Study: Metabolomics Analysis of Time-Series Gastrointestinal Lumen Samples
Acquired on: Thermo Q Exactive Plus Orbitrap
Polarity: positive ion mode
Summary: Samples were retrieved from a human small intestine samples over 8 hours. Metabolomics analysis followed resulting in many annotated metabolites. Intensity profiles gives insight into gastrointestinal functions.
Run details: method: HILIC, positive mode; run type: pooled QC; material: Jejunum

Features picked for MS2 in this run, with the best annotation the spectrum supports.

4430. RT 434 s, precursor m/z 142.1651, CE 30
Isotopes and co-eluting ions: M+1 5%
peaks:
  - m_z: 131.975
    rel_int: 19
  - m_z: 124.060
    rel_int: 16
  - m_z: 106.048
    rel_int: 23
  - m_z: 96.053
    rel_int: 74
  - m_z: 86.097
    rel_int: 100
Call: No annotation.

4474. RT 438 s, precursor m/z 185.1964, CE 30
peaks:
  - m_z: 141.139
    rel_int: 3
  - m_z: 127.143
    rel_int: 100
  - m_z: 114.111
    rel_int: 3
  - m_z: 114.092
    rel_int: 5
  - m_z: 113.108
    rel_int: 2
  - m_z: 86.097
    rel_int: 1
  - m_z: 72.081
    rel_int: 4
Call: No confident match or formula.

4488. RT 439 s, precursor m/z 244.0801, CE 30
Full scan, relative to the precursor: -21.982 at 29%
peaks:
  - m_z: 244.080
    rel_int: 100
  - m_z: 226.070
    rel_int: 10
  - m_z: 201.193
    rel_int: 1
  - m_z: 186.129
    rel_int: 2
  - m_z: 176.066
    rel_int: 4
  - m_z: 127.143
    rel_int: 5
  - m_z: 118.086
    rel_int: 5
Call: Ion C8H15NNaO6+, likely [M+Na]+ of C8H15NO6; structure open. Class: Organooxygen compounds.
Annotated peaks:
- m/z 118.086 C5H12NO2+ (C3H3NaO4 lost)
- m/z 226.070 C8H13NNaO5+ (H2O lost)
- m/z 244.080 C8H15NNaO6+ precursor
Possible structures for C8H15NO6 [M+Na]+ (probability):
- N-Acetyl-D-Mannosamine, CC(=O)NC(C=O)C(O)C(O)C(O)CO 26%
- N-acetylglucosamine, CC(=O)NC1C(O)OC(CO)C(O)C1O 8%
- CN(C=O)C1C(O)OC(CO)C(O)C1O 4%
- something else 62%

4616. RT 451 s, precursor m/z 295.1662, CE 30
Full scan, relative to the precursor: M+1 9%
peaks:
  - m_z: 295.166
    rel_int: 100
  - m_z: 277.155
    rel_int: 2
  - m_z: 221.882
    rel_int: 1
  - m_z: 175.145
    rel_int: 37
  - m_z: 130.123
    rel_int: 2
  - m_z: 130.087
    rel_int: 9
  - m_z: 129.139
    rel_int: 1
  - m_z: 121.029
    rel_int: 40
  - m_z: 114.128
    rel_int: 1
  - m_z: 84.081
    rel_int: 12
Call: Ion C15H23N2O4+, likely [M+H]+ of C15H22N2O4; structure open.
Annotated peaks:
- m/z 84.081 C5H10N+
- m/z 121.029 C7H5O2+ (C8H18N2O2 lost)
- m/z 130.087 C6H12NO2+ (C9H11NO2 lost)
- m/z 175.145 C8H19N2O2+ (C7H4O2 lost)
- m/z 295.166 C15H23N2O4+ precursor

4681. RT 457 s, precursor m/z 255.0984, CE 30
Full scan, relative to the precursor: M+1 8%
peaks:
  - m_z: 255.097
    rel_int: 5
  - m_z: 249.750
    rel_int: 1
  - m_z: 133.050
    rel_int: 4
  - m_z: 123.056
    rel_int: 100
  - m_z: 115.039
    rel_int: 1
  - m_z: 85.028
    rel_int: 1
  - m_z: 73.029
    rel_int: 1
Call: [M]+, C11H15N2O5, C1(CO)OC([n+]2cccc(C(N)=O)c2)C(O)C1O, Nicotinamide riboside [level 2]. Compound class: Organic oxygen compounds > Organooxygen compounds.
Annotated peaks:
- m/z 73.029 C3H5O2+ (C8H10N2O3 lost)
- m/z 85.028 C4H5O2+ (C7H10N2O3 lost)
- m/z 115.039 C5H7O3+ (C6H8N2O2 lost)
- m/z 123.056 C6H7N2O+ (C5H8O4 lost)
- m/z 133.050 C5H9O4+ (*C1OC(CO)C(O)C1O)
- m/z 255.097 C11H15N2O5+ precursor

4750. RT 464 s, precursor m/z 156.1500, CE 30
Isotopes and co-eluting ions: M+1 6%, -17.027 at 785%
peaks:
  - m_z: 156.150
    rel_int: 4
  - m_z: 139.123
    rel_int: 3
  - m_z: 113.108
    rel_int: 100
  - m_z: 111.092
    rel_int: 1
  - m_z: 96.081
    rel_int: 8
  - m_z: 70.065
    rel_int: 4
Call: Ion C8H18N3+, likely [M+H]+ of C8H17N3; structure open.
Annotated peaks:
- m/z 96.081 C6H10N+ (C2H8N2 lost)
- m/z 113.108 C6H13N2+ (C2H5N lost)
- m/z 156.150 C8H18N3+ precursor
Possible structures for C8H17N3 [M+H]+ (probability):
- 1-[2-(aziridin-1-yl)ethyl]piperazine, C1CN(CCN2CC2)CCN1 10%
- something else 90%

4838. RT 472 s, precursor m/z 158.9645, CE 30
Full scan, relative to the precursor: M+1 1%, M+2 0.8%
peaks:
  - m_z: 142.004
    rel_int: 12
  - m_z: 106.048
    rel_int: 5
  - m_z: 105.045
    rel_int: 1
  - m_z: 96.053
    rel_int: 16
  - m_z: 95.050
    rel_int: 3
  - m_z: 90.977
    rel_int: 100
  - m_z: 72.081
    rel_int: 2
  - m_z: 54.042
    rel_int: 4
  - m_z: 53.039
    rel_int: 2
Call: Not annotated.

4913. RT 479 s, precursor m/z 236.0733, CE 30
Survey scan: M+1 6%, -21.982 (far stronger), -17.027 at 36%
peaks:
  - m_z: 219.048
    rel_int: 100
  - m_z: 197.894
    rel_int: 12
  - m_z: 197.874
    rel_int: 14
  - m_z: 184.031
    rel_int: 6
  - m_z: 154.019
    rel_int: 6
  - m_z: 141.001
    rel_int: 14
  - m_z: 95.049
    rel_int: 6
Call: Unknown.

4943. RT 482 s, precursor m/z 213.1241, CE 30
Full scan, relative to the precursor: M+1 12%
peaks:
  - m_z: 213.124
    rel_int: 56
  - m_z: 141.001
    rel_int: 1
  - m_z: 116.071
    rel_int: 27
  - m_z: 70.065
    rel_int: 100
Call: Ion C10H17N2O3+, likely [M+H]+ of C10H16N2O3; structure open. Class: Carboxylic acids and derivatives.
Annotated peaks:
- m/z 70.065 C4H8N+ (C6H9NO3 lost)
- m/z 116.071 C5H10NO2+ (C5H7NO lost)
- m/z 213.124 C10H17N2O3+ precursor
Possible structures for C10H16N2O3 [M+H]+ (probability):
- Pro-Pro, O=C(O)C1CCCN1C(=O)C1CCCN1 48%
- something else 52%

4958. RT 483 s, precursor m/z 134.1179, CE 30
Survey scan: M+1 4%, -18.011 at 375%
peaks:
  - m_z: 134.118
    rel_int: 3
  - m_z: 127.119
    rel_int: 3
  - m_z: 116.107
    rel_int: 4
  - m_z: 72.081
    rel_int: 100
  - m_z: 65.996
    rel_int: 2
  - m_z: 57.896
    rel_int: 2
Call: Ion C6H16NO2+, likely [M+H]+ of C6H15NO2; structure open.
Annotated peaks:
- m/z 72.081 C4H10N+ (C2H6O2 lost)
- m/z 134.118 C6H16NO2+ precursor

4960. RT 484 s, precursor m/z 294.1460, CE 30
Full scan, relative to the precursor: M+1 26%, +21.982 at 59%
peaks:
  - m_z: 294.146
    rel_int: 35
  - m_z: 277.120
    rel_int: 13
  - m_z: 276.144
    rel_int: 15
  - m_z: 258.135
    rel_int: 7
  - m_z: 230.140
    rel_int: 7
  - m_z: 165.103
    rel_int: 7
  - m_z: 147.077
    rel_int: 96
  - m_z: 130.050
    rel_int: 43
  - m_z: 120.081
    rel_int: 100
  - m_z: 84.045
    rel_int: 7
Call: Tentative: Phe-Gln (C14H19N3O4, [M+H]+), NC(=O)CCC(NC(=O)C(N)Cc1ccccc1)C(=O)O, or a close isomer. Belongs to Organic acids and derivatives > Carboxylic acids and derivatives.
Annotated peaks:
- m/z 84.045 C4H6NO+
- m/z 120.081 C8H10N+ (C6H10N2O4 lost)
- m/z 130.050 C5H8NO3+ (C9H12N2O lost)
- m/z 147.077 C5H11N2O3+ (C9H9NO lost)
- m/z 165.103 C9H13N2O+ (C5H7NO3 lost)
- m/z 277.120 C14H17N2O4+ (NH3 lost)
- m/z 294.146 C14H20N3O4+ precursor

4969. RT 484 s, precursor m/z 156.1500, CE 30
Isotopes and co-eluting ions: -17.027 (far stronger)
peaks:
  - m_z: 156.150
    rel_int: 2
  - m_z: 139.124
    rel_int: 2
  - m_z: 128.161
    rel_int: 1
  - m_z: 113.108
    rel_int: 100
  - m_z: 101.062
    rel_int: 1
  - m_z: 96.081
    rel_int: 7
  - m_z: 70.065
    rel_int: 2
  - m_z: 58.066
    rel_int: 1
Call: Ion C8H18N3+, likely [M+H]+ of C8H17N3; structure open.
Annotated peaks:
- m/z 96.081 C6H10N+ (C2H8N2 lost)
- m/z 113.108 C6H13N2+ (C2H5N lost)
- m/z 156.150 C8H18N3+ precursor
Possible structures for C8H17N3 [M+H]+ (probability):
- 1-[2-(aziridin-1-yl)ethyl]piperazine, C1CN(CCN2CC2)CCN1 10%
- something else 90%

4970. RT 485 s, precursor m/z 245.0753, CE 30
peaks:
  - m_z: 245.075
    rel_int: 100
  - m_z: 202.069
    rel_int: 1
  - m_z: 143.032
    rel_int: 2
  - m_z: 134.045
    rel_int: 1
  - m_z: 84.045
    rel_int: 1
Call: Ion C7H14N2NaO6+, likely [M+Na]+ of C7H14N2O6; structure open.
Annotated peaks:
- m/z 84.045 C4H6NO+ (C3H8NNaO5 lost)
- m/z 134.045 C4H8NO4+ (C3H6NNaO2 lost)
- m/z 143.032 C4H8NaO4+ (C3H6N2O2 lost)
- m/z 202.069 C6H13NNaO5+ (HNCO lost)
- m/z 245.075 C7H14N2NaO6+ precursor
Possible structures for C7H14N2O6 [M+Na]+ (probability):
- NC(=O)NC1OC(CO)C(O)C(O)C1O 21%
- Antibiotic SF 1933, NC(=O)NC(C=O)C(O)C(O)C(O)CO 13%
- Antibiotic CV-1, O=C1NC(O)C(C(O)C(O)C(O)CO)N1 6%
- something else 60%

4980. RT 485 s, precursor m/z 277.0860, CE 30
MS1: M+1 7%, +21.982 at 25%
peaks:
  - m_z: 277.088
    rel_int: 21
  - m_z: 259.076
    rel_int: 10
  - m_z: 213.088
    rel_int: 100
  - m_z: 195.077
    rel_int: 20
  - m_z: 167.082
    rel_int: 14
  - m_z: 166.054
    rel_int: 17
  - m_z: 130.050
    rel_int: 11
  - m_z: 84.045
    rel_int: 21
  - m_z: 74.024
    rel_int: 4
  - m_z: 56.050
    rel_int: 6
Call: The ion is C10H17N2O5S+. Class: Carboxylic acids and derivatives.
Annotated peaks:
- m/z 56.050 C3H6N+
- m/z 84.045 C4H6NO+ (C6H11NO4S lost)
- m/z 130.050 C5H8NO3+ (C5H9NO2S lost)
- m/z 166.054 C5H12NO3S+ (C5H5NO2 lost)
- m/z 167.082 C8H11N2O2+ (C2H6O3S lost)
- m/z 195.077 C9H11N2O3+ (CH6O2S lost)
- m/z 213.088 C9H13N2O4+ (CH4OS lost)
- m/z 259.076 C10H15N2O4S+ (H2O lost)
- m/z 277.088 C10H17N2O5S+ precursor

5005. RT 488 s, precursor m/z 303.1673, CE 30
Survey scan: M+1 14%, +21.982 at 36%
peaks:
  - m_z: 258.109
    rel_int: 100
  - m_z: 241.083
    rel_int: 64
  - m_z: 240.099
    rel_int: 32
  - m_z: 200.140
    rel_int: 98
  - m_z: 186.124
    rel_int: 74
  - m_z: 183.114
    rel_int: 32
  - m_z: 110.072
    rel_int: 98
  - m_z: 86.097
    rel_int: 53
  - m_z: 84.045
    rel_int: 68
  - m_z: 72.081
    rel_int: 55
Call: Ion C12H23N4O5+, likely [M+H]+ of C12H22N4O5; structure open.
Annotated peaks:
- m/z 72.081 C4H10N+
- m/z 84.045 C4H6NO+
- m/z 86.097 C5H12N+
- m/z 110.072 C5H8N3+ (C7H15NO5 lost)
- m/z 183.114 C9H15N2O2+ (C3H8N2O3 lost)
- m/z 186.124 C8H16N3O2+ (C4H7NO3 lost)
- m/z 200.140 C9H18N3O2+ (C3H5NO3 lost)
- m/z 240.099 C10H14N3O4+ (C2H9NO lost)
- m/z 258.109 C10H16N3O5+ (C2H7N lost)

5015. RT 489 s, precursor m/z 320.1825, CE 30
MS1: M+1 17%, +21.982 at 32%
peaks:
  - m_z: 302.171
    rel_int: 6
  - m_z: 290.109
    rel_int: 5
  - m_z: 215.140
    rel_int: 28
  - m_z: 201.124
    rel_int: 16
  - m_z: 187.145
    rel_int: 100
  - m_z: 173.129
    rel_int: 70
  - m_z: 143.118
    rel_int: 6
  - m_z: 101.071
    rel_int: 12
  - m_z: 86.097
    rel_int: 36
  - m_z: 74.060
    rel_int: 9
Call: Ion C13H26N3O6+, likely [M+H]+ of C13H25N3O6; structure open. Class: Polypeptides.
Annotated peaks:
- m/z 74.060 C3H8NO+
- m/z 86.097 C5H12N+
- m/z 101.071 C4H9N2O+
- m/z 143.118 C7H15N2O+ (C6H11NO5 lost)
- m/z 173.129 C8H17N2O2+ (C5H9NO4 lost)
- m/z 187.145 C9H19N2O2+ (C4H7NO4 lost)
- m/z 201.124 C9H17N2O3+ (C4H9NO3 lost)
- m/z 215.140 C10H19N2O3+ (C3H7NO3 lost)
- m/z 302.171 C13H24N3O5+ (H2O lost)
Possible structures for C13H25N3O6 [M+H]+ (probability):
- Thr-Leu-Ser, CC(C)CC(NC(=O)C(N)C(C)O)C(=O)NC(CO)C(=O)O 6%
- Ser-Leu-Thr, CC(C)CC(NC(=O)C(N)CO)C(=O)NC(C(=O)O)C(C)O 4%
- something else 90%

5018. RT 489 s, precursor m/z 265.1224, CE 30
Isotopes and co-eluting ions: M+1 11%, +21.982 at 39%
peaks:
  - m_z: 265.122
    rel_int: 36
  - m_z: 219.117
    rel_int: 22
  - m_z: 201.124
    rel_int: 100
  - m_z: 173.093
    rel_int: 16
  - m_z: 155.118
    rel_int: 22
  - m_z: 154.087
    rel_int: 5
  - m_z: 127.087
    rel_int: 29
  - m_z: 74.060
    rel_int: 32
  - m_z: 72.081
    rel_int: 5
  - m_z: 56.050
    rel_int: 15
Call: Ion C10H21N2O4S+, likely [M+H]+ of C10H20N2O4S; structure open. Class: Carboxylic acids and derivatives.
Annotated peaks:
- m/z 56.050 C3H6N+
- m/z 72.081 C4H10N+ (C6H11NO4S lost)
- m/z 74.060 C3H8NO+ (C7H13NO3S lost)
- m/z 127.087 C6H11N2O+ (C4H10O3S lost)
- m/z 154.087 C8H12NO2+ (C2H9NO2S lost)
- m/z 155.118 C8H15N2O+ (C2H6O3S lost)
- m/z 173.093 C7H13N2O3+ (C3H8OS lost)
- m/z 201.124 C9H17N2O3+ (CH4OS lost)
- m/z 219.117 C9H19N2O2S+ (CH2O2 lost)
- m/z 265.122 C10H21N2O4S+ precursor
Possible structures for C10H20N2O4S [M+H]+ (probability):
- CC(C)C(NC(=O)C(N)CCS(C)=O)C(=O)O (in silico) 19%
- something else 81%

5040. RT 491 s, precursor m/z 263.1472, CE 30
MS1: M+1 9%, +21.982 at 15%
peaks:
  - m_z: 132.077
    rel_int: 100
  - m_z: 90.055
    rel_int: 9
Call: The ion is C8H19N6O4+. Class: Carboxylic acids and derivatives.
Annotated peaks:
- m/z 90.055 C3H8NO2+ (C5H11N5O2 lost)
- m/z 132.077 C4H10N3O2+ (C4H9N3O2 lost)

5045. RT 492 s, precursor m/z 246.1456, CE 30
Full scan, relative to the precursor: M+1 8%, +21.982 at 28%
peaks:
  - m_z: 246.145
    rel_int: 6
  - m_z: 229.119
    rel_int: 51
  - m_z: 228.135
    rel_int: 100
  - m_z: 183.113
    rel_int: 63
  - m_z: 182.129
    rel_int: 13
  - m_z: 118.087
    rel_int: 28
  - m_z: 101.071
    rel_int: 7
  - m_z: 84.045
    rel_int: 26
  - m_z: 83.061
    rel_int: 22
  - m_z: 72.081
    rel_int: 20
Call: Ion C10H20N3O4+, likely [M+H]+ of C10H19N3O4; structure open. Class: Carboxylic acids and derivatives.
Annotated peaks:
- m/z 72.081 C4H10N+ (C6H10N2O4 lost)
- m/z 83.061 C4H7N2+ (C6H13NO4 lost)
- m/z 84.045 C4H6NO+ (C6H14N2O3 lost)
- m/z 101.071 C4H9N2O+ (C6H11NO3 lost)
- m/z 118.087 C5H12NO2+ (C5H8N2O2 lost)
- m/z 182.129 C9H16N3O+ (CH2O2 + H2O lost)
- m/z 183.113 C9H15N2O2+ (CH5NO2 lost)
- m/z 228.135 C10H18N3O3+ (H2O lost)
- m/z 229.119 C10H17N2O4+ (NH3 lost)
- m/z 246.145 C10H20N3O4+ precursor
Possible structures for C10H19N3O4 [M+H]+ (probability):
- Glutaminyl-Valine, CC(C)C(NC(=O)C(N)CCC(N)=O)C(=O)O 45%
- something else 55%

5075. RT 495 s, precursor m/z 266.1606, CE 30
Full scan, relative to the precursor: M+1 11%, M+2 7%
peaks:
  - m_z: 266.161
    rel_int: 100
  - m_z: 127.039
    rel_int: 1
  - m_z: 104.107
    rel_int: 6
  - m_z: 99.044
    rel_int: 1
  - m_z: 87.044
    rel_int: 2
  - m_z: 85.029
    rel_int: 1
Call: The ion is C11H24NO6+. Class: Organooxygen compounds.
Annotated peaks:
- m/z 85.029 C4H5O2+ (C7H19NO4 lost)
- m/z 87.044 C4H7O2+ (C7H17NO4 lost)
- m/z 99.044 C5H7O2+ (C6H17NO4 lost)
- m/z 104.107 C5H14NO+ (C6H10O5 lost)
- m/z 127.039 C6H7O3+ (C5H17NO3 lost)
- m/z 266.161 C11H24NO6+ precursor

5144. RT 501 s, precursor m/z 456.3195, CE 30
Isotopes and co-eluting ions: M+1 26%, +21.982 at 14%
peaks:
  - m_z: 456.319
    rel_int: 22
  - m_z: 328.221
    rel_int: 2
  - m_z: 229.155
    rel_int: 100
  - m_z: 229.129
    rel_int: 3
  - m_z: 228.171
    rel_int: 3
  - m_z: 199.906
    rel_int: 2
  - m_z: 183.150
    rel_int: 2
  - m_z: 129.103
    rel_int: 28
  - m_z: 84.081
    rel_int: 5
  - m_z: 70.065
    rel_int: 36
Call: The ion is C22H42N5O5+. Class: Carboxylic acids and derivatives.
Annotated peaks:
- m/z 70.065 C4H8N+
- m/z 84.081 C5H10N+
- m/z 129.103 C6H13N2O+
- m/z 229.155 C11H21N2O3+
- m/z 456.319 C22H42N5O5+ precursor

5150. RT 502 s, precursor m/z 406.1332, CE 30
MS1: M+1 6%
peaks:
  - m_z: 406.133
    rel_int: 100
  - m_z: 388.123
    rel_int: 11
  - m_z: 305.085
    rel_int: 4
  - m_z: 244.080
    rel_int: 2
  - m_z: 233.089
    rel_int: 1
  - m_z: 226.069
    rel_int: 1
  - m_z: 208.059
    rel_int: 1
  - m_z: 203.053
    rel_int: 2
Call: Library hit: Gal.beta.1-4GlcNAc; C14H25NO11; [M+Na]+; CC(=O)NC1C(O)OC(CO)C(OC2OC(CO)C(O)C(O)C2O)C1O. A positional isomer or stereoisomer could give the same spectrum. Belongs to Organic oxygen compounds / Organooxygen compounds.
Annotated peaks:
- m/z 203.053 C6H12NaO6+
- m/z 208.059 C8H11NNaO4+ (C6H14O7 lost)
- m/z 226.069 C8H13NNaO5+ (C6H12O6 lost)
- m/z 244.080 C8H15NNaO6+ (C6H10O5 lost)
- m/z 305.085 C10H18NaO9+ (C4H7NO2 lost)
- m/z 388.123 C14H23NNaO10+ (H2O lost)
- m/z 406.133 C14H25NNaO11+ precursor

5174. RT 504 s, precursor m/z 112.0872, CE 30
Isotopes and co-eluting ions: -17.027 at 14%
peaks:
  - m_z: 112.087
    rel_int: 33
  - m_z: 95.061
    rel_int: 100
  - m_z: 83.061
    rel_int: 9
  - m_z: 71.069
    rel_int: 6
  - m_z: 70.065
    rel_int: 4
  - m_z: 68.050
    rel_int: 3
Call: The ion is C5H10N3+. Class: Organonitrogen compounds.
Annotated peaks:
- m/z 70.065 C4H8N+ (CH2N2 lost)
- m/z 83.061 C4H7N2+ (CH3N lost)
- m/z 95.061 C5H7N2+ (NH3 lost)
- m/z 112.087 C5H10N3+ precursor

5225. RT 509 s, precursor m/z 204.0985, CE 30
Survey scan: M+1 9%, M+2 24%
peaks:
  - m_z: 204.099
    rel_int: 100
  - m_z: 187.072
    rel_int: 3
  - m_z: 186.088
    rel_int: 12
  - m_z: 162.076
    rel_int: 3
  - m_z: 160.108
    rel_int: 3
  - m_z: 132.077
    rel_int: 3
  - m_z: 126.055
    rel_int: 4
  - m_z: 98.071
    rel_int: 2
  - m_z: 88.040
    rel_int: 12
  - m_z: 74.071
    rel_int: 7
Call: Ion C7H14N3O4+, likely [M+H]+ of C7H13N3O4; structure open. Class: Carboxylic acids and derivatives.
Annotated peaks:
- m/z 88.040 C3H6NO2+ (C4H8N2O2 lost)
- m/z 98.071 C4H8N3+ (C3H6O4 lost)
- m/z 126.055 C6H8NO2+ (CH6N2O2 lost)
- m/z 132.077 C4H10N3O2+ (C3H4O2 lost)
- m/z 160.108 C6H14N3O2+ (CO2 lost)
- m/z 162.076 C6H12NO4+ (CH2N2 lost)
- m/z 186.088 C7H12N3O3+ (H2O lost)
- m/z 187.072 C7H11N2O4+ (NH3 lost)
- m/z 204.099 C7H14N3O4+ precursor
Possible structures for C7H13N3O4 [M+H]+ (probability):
- CN(C(=N)N)C(CCC(=O)O)C(=O)O (in silico) 18%
- something else 82%

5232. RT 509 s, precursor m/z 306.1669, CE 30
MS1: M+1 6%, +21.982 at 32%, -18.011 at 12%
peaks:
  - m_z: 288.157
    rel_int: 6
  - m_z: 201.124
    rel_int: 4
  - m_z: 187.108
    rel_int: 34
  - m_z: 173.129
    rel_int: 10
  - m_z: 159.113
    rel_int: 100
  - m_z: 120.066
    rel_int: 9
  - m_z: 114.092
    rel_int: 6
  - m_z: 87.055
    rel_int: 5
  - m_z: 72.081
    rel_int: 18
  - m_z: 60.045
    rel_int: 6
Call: Ion C12H24N3O6+, likely [M+H]+ of C12H23N3O6; structure open. Class: Carboxylic acids and derivatives.
Annotated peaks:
- m/z 60.045 C2H6NO+
- m/z 72.081 C4H10N+
- m/z 87.055 C3H7N2O+
- m/z 114.092 C6H12NO+ (C6H12N2O5 lost)
- m/z 120.066 C4H10NO3+ (C8H14N2O3 lost)
- m/z 159.113 C7H15N2O2+ (C5H9NO4 lost)
- m/z 173.129 C8H17N2O2+ (C4H7NO4 lost)
- m/z 187.108 C8H15N2O3+ (C4H9NO3 lost)
- m/z 201.124 C9H17N2O3+ (C3H7NO3 lost)
Possible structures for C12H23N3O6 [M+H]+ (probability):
- Ser-Val-Thr, CC(C)C(NC(=O)C(N)CO)C(=O)NC(C(=O)O)C(C)O 25%
- something else 75%

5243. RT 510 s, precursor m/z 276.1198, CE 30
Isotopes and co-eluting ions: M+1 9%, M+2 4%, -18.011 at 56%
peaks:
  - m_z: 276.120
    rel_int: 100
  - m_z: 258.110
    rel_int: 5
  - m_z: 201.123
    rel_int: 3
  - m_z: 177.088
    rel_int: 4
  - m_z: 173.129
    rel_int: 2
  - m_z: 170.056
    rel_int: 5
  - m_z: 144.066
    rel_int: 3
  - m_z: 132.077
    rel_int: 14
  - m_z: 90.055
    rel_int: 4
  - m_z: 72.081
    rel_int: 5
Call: The ion is C10H18N3O6+.
Annotated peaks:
- m/z 72.081 C4H10N+
- m/z 90.055 C3H8NO2+ (C7H10N2O4 lost)
- m/z 132.077 C4H10N3O2+ (C6H8O4 lost)
- m/z 144.066 C6H10NO3+ (C4H8N2O3 lost)
- m/z 170.056 C6H8N3O3+ (C4H10O3 lost)
- m/z 173.129 C8H17N2O2+ (C2HNO4 lost)
- m/z 177.088 C6H13N2O4+ (C4H5NO2 lost)
- m/z 201.123 C9H17N2O3+ (CHNO3 lost)
- m/z 258.110 C10H16N3O5+ (H2O lost)
- m/z 276.120 C10H18N3O6+ precursor

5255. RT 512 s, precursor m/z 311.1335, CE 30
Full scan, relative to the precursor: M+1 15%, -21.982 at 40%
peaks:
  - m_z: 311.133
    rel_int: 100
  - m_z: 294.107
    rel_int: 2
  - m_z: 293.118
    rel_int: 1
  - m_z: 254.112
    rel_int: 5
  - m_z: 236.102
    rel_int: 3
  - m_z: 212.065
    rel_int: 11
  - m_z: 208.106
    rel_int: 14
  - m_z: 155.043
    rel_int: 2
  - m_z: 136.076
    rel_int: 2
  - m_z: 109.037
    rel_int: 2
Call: Ion C11H20N4NaO5+, likely [M+Na]+ of C11H20N4O5; structure open.
Annotated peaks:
- m/z 109.037 C3H6N2NaO+
- m/z 136.076 C8H10NO+ (C3H10N3NaO4 lost)
- m/z 155.043 C4H8N2NaO3+ (C7H12N2O2 lost)
- m/z 208.106 C8H15N3NaO2+ (C3H5NO3 lost)
- m/z 212.065 C6H11N3NaO4+ (C5H9NO lost)
- m/z 236.102 C9H15N3NaO3+ (C2H5NO2 lost)
- m/z 254.112 C9H17N3NaO4+ (C2H3NO lost)
- m/z 294.107 C11H17N3NaO5+ (NH3 lost)
- m/z 311.133 C11H20N4NaO5+ precursor
Possible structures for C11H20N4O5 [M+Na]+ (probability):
- Val-Asn-Gly, CC(C)C(N)C(=O)NC(CC(N)=O)C(=O)NCC(=O)O 35%
- something else 65%

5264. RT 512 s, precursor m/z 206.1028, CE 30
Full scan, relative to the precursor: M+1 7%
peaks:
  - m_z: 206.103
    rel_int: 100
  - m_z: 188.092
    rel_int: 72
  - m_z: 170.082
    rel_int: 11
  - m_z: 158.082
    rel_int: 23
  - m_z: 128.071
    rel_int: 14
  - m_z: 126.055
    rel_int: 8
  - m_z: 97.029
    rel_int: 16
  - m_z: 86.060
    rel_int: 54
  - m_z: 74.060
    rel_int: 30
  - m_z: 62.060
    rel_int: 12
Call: The ion is C8H16NO5+. Class: Organooxygen compounds.
Annotated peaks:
- m/z 62.060 C2H8NO+ (C6H8O4 lost)
- m/z 74.060 C3H8NO+ (C5H8O4 lost)
- m/z 86.060 C4H8NO+ (C4H8O4 lost)
- m/z 97.029 C5H5O2+ (C3H11NO3 lost)
- m/z 126.055 C6H8NO2+ (C2H8O3 lost)
- m/z 128.071 C6H10NO2+ (C2H6O3 lost)
- m/z 158.082 C7H12NO3+ (CH4O2 lost)
- m/z 170.082 C8H12NO3+ (2 H2O lost)
- m/z 188.092 C8H14NO4+ (H2O lost)
- m/z 206.103 C8H16NO5+ precursor

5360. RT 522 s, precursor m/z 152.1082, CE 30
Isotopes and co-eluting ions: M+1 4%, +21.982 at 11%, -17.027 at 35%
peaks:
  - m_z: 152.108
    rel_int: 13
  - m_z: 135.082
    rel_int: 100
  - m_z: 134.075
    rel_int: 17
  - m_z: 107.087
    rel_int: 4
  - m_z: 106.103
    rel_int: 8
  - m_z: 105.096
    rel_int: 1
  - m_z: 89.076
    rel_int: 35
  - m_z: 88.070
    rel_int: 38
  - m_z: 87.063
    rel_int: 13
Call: No annotation.

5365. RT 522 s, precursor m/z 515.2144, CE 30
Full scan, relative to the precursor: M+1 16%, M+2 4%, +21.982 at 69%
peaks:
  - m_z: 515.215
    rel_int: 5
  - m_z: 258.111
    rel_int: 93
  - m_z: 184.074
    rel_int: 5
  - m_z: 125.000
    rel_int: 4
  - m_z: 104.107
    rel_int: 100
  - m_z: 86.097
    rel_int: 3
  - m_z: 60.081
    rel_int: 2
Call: The ion is C16H41N2O12P2+. Class: Glycerophospholipids.
Annotated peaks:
- m/z 104.107 C5H14NO+
- m/z 125.000 C2H6O4P+
- m/z 184.074 C5H15NO4P+
- m/z 258.111 C8H21NO6P+
- m/z 515.215 C16H41N2O12P2+ precursor

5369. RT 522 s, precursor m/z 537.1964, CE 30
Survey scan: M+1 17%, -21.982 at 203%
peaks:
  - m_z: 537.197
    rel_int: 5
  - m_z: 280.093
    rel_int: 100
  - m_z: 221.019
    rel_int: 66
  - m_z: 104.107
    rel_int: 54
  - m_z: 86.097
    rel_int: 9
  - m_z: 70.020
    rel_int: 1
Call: The ion is C16H40N2NaO12P2+. Class: Glycerophospholipids.
Annotated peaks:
- m/z 86.097 C5H12N+
- m/z 104.107 C5H14NO+
- m/z 280.093 C8H20NNaO6P+
- m/z 537.197 C16H40N2NaO12P2+ precursor

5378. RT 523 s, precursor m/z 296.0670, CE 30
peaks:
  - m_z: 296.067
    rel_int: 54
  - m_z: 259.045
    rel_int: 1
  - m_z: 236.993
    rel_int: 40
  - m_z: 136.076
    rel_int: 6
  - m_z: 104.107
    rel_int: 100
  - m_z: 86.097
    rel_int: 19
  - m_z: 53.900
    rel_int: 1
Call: Glycero-3-phosphocholine, C[N+](C)(C)CCOP(=O)([O-])OCC(O)CO; C8H20NO6P, [M+K]+. No standard was run. Class: Glycerophospholipids.
Annotated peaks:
- m/z 86.097 C5H12N+
- m/z 104.107 C5H14NO+ choline
- m/z 136.076 C8H10NO+ (H10KO5P lost)
- m/z 236.993 C5H11KO6P+ (*CCOP(=O)([O-])OCC(O)CO)
- m/z 296.067 C8H20KNO6P+ precursor
Possible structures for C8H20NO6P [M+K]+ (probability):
- Glycero-3-phosphocholine, C[N+](C)(C)CCOP(=O)([O-])OCC(O)CO 95%
- something else 5%

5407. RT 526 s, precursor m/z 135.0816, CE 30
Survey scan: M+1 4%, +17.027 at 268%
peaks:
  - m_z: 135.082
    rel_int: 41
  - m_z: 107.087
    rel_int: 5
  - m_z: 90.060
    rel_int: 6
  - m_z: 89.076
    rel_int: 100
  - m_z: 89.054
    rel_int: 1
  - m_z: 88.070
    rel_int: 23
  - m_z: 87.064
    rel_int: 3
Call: No confident match or formula.

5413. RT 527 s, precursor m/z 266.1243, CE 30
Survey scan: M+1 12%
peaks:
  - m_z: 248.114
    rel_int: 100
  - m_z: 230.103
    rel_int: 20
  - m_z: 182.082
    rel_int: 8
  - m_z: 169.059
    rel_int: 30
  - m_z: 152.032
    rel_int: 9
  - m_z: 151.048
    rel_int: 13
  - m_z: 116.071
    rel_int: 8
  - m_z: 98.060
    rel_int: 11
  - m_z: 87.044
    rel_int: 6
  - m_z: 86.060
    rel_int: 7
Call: Ion C10H20NO7+, likely [M+H]+ of C10H19NO7; structure open. Class: Carboxylic acids and derivatives.
Annotated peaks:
- m/z 86.060 C4H8NO+ (C6H12O6 lost)
- m/z 87.044 C4H7O2+ (C6H13NO5 lost)
- m/z 98.060 C5H8NO+ (C5H12O6 lost)
- m/z 116.071 C5H10NO2+ (C5H10O5 lost)
- m/z 182.082 C9H12NO3+ (CH8O4 lost)
- m/z 230.103 C10H16NO5+ (2 H2O lost)
- m/z 248.114 C10H18NO6+ (H2O lost)
Possible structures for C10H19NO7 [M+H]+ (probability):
- 1-[(3-carboxypropyl)amino]-1-deoxy-fructofuranose, O=C(O)CCCNCC1(O)OC(CO)C(O)C1O 30%
- O=C(O)CCCNCC1(O)OCC(O)C(O)C1O 9%
- O=C(O)CCCNC1C(O)OC(CO)C(O)C1O 6%
- O=C(O)CCCNCC(=O)C(O)C(O)C(O)CO 4%
- O=C(O)CCCNCC1OC(O)(CO)C(O)C1O 3%
- something else 48%

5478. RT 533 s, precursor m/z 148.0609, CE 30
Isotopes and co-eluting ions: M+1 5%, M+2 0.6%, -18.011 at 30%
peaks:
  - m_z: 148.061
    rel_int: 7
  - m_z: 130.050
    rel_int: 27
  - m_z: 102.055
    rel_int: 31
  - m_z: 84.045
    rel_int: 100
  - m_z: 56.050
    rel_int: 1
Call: The ion is C5H10NO4+. Class: Carboxylic acids and derivatives. Possibly formed in the source.
Annotated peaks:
- m/z 84.045 C4H6NO+ (CH2O2 + H2O lost)
- m/z 102.055 C4H8NO2+ (CH2O2 lost)
- m/z 130.050 C5H8NO3+ (H2O lost)
- m/z 148.061 C5H10NO4+ precursor

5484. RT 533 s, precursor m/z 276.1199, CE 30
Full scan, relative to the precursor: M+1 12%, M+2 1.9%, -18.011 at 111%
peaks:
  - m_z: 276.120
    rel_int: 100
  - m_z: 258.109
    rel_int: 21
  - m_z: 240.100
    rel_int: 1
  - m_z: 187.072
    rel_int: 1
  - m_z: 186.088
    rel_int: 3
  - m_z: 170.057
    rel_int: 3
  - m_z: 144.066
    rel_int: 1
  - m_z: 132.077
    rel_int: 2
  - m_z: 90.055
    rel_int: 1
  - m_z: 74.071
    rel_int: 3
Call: The ion is C10H18N3O6+.
Annotated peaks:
- m/z 90.055 C3H8NO2+ (C7H10N2O4 lost)
- m/z 132.077 C4H10N3O2+ (C6H8O4 lost)
- m/z 144.066 C6H10NO3+ (C4H8N2O3 lost)
- m/z 170.057 C6H8N3O3+ (C4H10O3 lost)
- m/z 186.088 C7H12N3O3+ (C3H6O3 lost)
- m/z 187.072 C7H11N2O4+ (C3H7NO2 lost)
- m/z 258.109 C10H16N3O5+ (H2O lost)
- m/z 276.120 C10H18N3O6+ precursor

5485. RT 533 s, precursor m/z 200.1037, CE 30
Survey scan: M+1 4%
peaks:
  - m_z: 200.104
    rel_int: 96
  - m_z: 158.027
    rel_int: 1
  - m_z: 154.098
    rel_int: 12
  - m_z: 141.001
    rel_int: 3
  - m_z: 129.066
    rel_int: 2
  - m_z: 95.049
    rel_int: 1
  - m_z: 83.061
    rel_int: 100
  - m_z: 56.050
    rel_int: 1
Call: The ion is C8H14N3O3+. Class: Carboxylic acids and derivatives.
Annotated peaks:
- m/z 83.061 C4H7N2+ (C4H7NO3 lost)
- m/z 154.098 C7H12N3O+ (CH2O2 lost)
- m/z 200.104 C8H14N3O3+ precursor

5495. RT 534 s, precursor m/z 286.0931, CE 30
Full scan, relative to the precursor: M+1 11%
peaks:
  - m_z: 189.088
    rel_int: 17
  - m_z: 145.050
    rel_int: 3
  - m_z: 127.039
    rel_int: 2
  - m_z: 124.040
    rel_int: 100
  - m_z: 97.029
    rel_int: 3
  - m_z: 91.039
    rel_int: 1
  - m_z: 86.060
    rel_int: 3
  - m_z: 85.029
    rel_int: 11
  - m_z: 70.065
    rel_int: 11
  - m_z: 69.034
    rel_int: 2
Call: The ion is C12H16NO7+.
Annotated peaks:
- m/z 70.065 C4H8N+
- m/z 85.029 C4H5O2+
- m/z 124.040 C6H6NO2+ (C6H10O5 lost)
Possible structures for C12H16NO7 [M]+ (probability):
- N-Glucosylnicotinate, O=C(O)c1ccc[n+](C2OC(CO)C(O)C(O)C2O)c1 42%
- something else 58%
